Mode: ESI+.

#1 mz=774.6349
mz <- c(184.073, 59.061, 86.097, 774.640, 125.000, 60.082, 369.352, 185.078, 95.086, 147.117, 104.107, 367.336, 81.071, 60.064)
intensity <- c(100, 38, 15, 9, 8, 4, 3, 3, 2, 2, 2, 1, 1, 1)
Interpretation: Lipid: PC O-36:1 (C44H88NO7P, [M+H]+). Retention time: 647 s.
Fragment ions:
  m/z 774.640 precursor
  m/z 125.000 C2H6O4P+
  m/z 86.097 C5H12N+

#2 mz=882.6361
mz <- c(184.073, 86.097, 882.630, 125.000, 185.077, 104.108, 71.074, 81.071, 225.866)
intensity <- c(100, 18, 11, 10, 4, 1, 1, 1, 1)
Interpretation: No confident match or formula. Retention time: 590 s.

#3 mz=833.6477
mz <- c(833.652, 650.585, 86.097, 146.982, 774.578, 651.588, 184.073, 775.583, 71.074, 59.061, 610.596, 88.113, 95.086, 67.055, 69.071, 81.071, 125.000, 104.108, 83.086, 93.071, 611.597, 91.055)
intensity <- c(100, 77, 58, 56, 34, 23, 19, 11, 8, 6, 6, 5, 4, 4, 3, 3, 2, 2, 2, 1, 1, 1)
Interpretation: Ion C47H91N2NaO6P+, likely [M+Na]+ of C47H91N2O6P; structure open. (p = 0.98). Retention time: 622 s.
Fragment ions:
  m/z 833.652 precursor
  m/z 774.578 C44H82NNaO6P+
  m/z 95.086 C7H11+
  m/z 88.113 C5H14N+
  m/z 86.097 C5H12N+
  m/z 69.071 C5H9+
  m/z 67.055 C5H7+
  m/z 59.061 C2H7N2+

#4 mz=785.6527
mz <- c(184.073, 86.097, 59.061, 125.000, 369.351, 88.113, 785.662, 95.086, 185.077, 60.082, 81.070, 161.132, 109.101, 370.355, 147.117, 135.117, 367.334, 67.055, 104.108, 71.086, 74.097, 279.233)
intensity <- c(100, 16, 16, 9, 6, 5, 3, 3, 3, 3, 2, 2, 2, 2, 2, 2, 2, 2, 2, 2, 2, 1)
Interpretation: [M+H]+ of SM 40:2;O2, C45H89N2O6P (rule-based lipid annotation). Only the total of carbons and double bonds is known. Retention time: 638 s.
Fragment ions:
  m/z 785.662 precursor
  m/z 125.000 C2H6O4P+
  m/z 88.113 C5H14N+
  m/z 86.097 C5H12N+
  m/z 59.061 C2H7N2+

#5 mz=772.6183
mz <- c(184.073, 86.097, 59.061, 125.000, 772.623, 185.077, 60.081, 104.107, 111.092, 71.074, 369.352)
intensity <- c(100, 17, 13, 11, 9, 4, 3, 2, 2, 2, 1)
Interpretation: [M+H]+ of PC O-36:2, C44H86NO7P (rule-based lipid annotation). Only the total of carbons and double bonds is known. Retention time: 588 s.
Fragment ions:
  m/z 772.623 precursor
  m/z 125.000 C2H6O4P+
  m/z 86.097 C5H12N+

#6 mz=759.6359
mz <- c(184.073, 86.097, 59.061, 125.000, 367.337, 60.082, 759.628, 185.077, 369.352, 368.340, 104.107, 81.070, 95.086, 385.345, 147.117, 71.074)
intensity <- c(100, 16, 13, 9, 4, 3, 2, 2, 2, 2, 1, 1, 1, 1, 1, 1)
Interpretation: Lipid: SM 38:1;O2 (C43H87N2O6P, [M+H]+). Retention time: 628 s.
Fragment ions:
  m/z 125.000 C2H6O4P+
  m/z 86.097 C5H12N+
  m/z 59.061 C2H7N2+

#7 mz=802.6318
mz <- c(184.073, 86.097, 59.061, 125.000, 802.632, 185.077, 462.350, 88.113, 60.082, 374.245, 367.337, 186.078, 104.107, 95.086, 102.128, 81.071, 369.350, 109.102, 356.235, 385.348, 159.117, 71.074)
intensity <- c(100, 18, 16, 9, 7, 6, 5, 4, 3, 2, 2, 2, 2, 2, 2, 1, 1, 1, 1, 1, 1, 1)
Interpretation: Lipid: PC 37:1 (C45H88NO8P, [M+H]+). Sum composition; the individual chains are not resolved. Retention time: 642 s.
Fragment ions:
  m/z 802.632 precursor
  m/z 125.000 C2H6O4P+
  m/z 86.097 C5H12N+

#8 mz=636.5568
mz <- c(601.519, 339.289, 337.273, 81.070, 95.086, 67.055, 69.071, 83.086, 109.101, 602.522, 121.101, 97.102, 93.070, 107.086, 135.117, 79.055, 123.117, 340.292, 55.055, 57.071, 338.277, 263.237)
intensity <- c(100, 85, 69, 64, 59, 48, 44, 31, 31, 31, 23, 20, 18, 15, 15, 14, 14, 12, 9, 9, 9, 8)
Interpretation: Fragments are those of a diacylglycerol. Mass fits DG 18:1_18:2, C39H70O5, as [M+NH4]+. Double-bond positions are not determined. Retention time: 633 s.
Fragment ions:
  m/z 601.519 C39H69O4+
  m/z 339.289 C21H39O3+
  m/z 337.273 C21H37O3+
  m/z 263.237 C18H31O+
  m/z 135.117 C10H15+
  m/z 123.117 C9H15+
  m/z 121.101 C9H13+
  m/z 109.101 C8H13+
  m/z 107.086 C8H11+
  m/z 97.102 C7H13+
  m/z 95.086 C7H11+
  m/z 93.070 C7H9+
  m/z 83.086 C6H11+
  m/z 81.070 C6H9+
  m/z 79.055 C6H7+
  m/z 69.071 C5H9+
  m/z 67.055 C5H7+
  m/z 57.071 C4H9+
  m/z 55.055 C4H7+

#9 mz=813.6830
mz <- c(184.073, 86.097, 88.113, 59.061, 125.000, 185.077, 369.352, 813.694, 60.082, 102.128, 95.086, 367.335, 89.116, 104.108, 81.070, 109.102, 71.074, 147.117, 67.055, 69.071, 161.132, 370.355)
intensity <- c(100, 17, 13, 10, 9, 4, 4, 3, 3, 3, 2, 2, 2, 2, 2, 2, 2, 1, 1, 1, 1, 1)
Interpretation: Level 3: SM 42:2;O2 | C47H93N2O6P | [M+H]+. Retention time: 642 s.
Fragment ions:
  m/z 813.694 precursor
  m/z 125.000 C2H6O4P+
  m/z 88.113 C5H14N+
  m/z 86.097 C5H12N+
  m/z 59.061 C2H7N2+

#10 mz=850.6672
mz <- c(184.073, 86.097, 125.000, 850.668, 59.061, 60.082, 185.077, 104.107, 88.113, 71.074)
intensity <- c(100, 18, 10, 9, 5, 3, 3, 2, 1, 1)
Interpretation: [M+H]+ of PC O-42:5, C50H92NO7P (rule-based lipid annotation). Retention time: 646 s.
Fragment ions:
  m/z 850.668 precursor
  m/z 125.000 C2H6O4P+
  m/z 86.097 C5H12N+

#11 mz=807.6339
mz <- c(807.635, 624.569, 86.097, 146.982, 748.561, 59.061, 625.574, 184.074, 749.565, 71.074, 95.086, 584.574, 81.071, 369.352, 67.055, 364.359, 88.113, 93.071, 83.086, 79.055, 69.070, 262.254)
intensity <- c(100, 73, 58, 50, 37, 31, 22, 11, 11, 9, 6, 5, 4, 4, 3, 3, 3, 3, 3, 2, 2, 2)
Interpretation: Lipid SM 40:2;O2 (C45H89N2O6P, [M+Na]+); chains and positions are not fixed. (p = 0.98). Retention time: 625 s.
Fragment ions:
  m/z 807.635 precursor
  m/z 748.561 C42H80NNaO6P+
  m/z 95.086 C7H11+
  m/z 88.113 C5H14N+
  m/z 86.097 C5H12N+
  m/z 81.071 C6H9+
  m/z 67.055 C5H7+
  m/z 59.061 C2H7N2+

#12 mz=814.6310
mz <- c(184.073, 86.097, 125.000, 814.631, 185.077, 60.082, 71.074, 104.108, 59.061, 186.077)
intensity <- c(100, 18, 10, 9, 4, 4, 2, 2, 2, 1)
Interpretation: Fragments are those of a phosphatidylcholine. Mass fits PC 38:2, C46H88NO8P, as [M+H]+. Sum composition; the individual chains are not resolved. Retention time: 631 s.
Fragment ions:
  m/z 814.631 precursor
  m/z 125.000 C2H6O4P+
  m/z 86.097 C5H12N+

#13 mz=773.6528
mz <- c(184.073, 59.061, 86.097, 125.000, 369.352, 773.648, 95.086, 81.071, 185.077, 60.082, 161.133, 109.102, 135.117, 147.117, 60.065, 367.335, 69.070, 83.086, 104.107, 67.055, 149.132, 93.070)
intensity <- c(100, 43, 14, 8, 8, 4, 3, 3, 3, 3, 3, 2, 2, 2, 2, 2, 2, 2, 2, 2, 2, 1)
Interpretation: sphingomyelin; SM 39:1;O2; C44H89N2O6P; [M+H]+. Retention time: 636 s.
Fragment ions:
  m/z 773.648 precursor
  m/z 125.000 C2H6O4P+
  m/z 86.097 C5H12N+
  m/z 59.061 C2H7N2+

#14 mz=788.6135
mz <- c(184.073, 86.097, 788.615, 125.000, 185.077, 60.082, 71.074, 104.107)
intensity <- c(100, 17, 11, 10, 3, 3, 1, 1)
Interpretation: phosphatidylcholine; PC 36:1; C44H86NO8P; [M+H]+. Retention time: 620 s.
Fragment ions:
  m/z 788.615 precursor
  m/z 125.000 C2H6O4P+
  m/z 86.097 C5H12N+

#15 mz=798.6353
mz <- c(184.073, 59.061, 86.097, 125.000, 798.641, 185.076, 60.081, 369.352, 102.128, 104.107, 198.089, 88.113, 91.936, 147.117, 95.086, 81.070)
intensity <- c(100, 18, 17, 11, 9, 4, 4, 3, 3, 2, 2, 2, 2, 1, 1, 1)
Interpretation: [M+H]+ of PC O-38:3, C46H88NO7P (rule-based lipid annotation). Only the total of carbons and double bonds is known. Retention time: 610 s.
Fragment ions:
  m/z 798.641 precursor
  m/z 125.000 C2H6O4P+
  m/z 86.097 C5H12N+

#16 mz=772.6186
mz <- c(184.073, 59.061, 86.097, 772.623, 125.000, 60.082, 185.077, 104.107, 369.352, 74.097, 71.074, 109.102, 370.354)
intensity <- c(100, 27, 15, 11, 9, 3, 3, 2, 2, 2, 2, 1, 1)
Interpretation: Level 3: PC O-36:2 | C44H86NO7P | [M+H]+. Retention time: 618 s.
Fragment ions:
  m/z 772.623 precursor
  m/z 125.000 C2H6O4P+
  m/z 86.097 C5H12N+

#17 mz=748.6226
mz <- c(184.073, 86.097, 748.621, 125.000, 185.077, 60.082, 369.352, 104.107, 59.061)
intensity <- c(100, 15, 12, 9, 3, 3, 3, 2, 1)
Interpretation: [M+H]+ of PC O-34:0, C42H86NO7P (rule-based lipid annotation). Retention time: 644 s.
Fragment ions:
  m/z 748.621 precursor
  m/z 125.000 C2H6O4P+
  m/z 86.097 C5H12N+

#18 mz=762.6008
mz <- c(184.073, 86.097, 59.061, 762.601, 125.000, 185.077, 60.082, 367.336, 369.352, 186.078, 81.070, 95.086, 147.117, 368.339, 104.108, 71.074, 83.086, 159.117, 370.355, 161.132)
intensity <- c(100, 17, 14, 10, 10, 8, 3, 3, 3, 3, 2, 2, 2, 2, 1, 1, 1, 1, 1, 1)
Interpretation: Level 3: PC 34:0 | C42H84NO8P | [M+H]+. Retention time: 627 s.
Fragment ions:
  m/z 762.601 precursor
  m/z 125.000 C2H6O4P+
  m/z 86.097 C5H12N+

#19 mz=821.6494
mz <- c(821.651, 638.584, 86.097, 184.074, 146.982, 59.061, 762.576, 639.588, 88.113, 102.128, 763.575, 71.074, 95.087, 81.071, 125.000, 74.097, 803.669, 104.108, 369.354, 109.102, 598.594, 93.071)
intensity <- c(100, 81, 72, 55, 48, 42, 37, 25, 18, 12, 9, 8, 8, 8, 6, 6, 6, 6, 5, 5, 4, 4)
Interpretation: Ion C46H91N2NaO6P+, likely [M+Na]+ of C46H91N2O6P; structure open. (p = 0.95). Retention time: 645 s.
Fragment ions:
  m/z 821.651 precursor
  m/z 763.575 C42H81N2NaO6P+
  m/z 762.576 C43H82NNaO6P+
  m/z 369.354 C27H45+
  m/z 109.102 C8H13+
  m/z 104.108 C5H14NO+
  m/z 102.128 C6H16N+
  m/z 95.087 C7H11+
  m/z 93.071 C7H9+
  m/z 88.113 C5H14N+
  m/z 86.097 C5H12N+
  m/z 81.071 C6H9+
  m/z 74.097 C4H12N+
  m/z 59.061 C2H7N2+

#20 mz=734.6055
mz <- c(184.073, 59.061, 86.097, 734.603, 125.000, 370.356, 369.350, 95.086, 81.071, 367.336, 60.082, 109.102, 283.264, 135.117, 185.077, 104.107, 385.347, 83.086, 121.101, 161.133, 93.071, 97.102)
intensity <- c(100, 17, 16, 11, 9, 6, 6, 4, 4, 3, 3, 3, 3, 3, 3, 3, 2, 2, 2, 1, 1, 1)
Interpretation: ether phosphatidylcholine; PC O-33:0; C41H84NO7P; [M+H]+. Sum composition; the individual chains are not resolved. Retention time: 626 s.
Fragment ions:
  m/z 734.603 precursor
  m/z 369.350 C27H45+
  m/z 125.000 C2H6O4P+
  m/z 95.086 C7H11+
  m/z 86.097 C5H12N+
  m/z 81.071 C6H9+

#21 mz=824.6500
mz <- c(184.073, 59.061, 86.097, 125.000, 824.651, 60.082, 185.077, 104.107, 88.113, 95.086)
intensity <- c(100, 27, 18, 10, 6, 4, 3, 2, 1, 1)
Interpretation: ether phosphatidylcholine; PC O-40:4; C48H90NO7P; [M+H]+. Sum composition; the individual chains are not resolved. Retention time: 624 s.
Fragment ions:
  m/z 824.651 precursor
  m/z 125.000 C2H6O4P+
  m/z 86.097 C5H12N+

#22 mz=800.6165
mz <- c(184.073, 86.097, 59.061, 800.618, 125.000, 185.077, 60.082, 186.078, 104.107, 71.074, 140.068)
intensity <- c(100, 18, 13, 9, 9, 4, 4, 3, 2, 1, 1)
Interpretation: The ion is C45H87NO8P+. (p = 1.00). Retention time: 594 s.
Fragment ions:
  m/z 800.618 precursor
  m/z 125.000 C2H6O4P+
  m/z 86.097 C5H12N+

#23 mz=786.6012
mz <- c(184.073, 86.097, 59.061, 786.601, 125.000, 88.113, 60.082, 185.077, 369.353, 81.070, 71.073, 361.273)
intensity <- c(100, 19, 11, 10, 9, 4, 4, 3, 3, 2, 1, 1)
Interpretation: PC 36:2, C44H84NO8P, [M+H]+; phosphatidylcholine by its class-specific fragments. Retention time: 587 s.
Fragment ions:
  m/z 786.601 precursor
  m/z 125.000 C2H6O4P+
  m/z 88.113 C5H14N+
  m/z 86.097 C5H12N+

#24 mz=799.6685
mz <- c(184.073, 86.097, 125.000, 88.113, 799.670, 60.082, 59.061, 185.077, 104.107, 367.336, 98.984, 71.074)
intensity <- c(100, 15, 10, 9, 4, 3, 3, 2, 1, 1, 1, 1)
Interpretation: Lipid: SM 41:2;O2 (C46H91N2O6P, [M+H]+). Retention time: 648 s.
Fragment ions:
  m/z 799.670 precursor
  m/z 125.000 C2H6O4P+
  m/z 88.113 C5H14N+
  m/z 86.097 C5H12N+

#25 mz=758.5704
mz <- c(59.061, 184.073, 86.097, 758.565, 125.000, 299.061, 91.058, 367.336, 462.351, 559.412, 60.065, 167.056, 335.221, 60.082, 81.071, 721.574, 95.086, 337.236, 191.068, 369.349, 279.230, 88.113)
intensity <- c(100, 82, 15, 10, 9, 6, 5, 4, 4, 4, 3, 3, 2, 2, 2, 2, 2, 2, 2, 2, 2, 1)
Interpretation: PC 34:2, C42H80NO8P, [M+H]+; phosphatidylcholine by its class-specific fragments. Only the total of carbons and double bonds is known. Retention time: 595 s.
Fragment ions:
  m/z 758.565 precursor
  m/z 125.000 C2H6O4P+
  m/z 86.097 C5H12N+

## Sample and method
Sample origin: Homo sapiens
Extract: chloroform/methanol (2:1)
Material: plasma
Study: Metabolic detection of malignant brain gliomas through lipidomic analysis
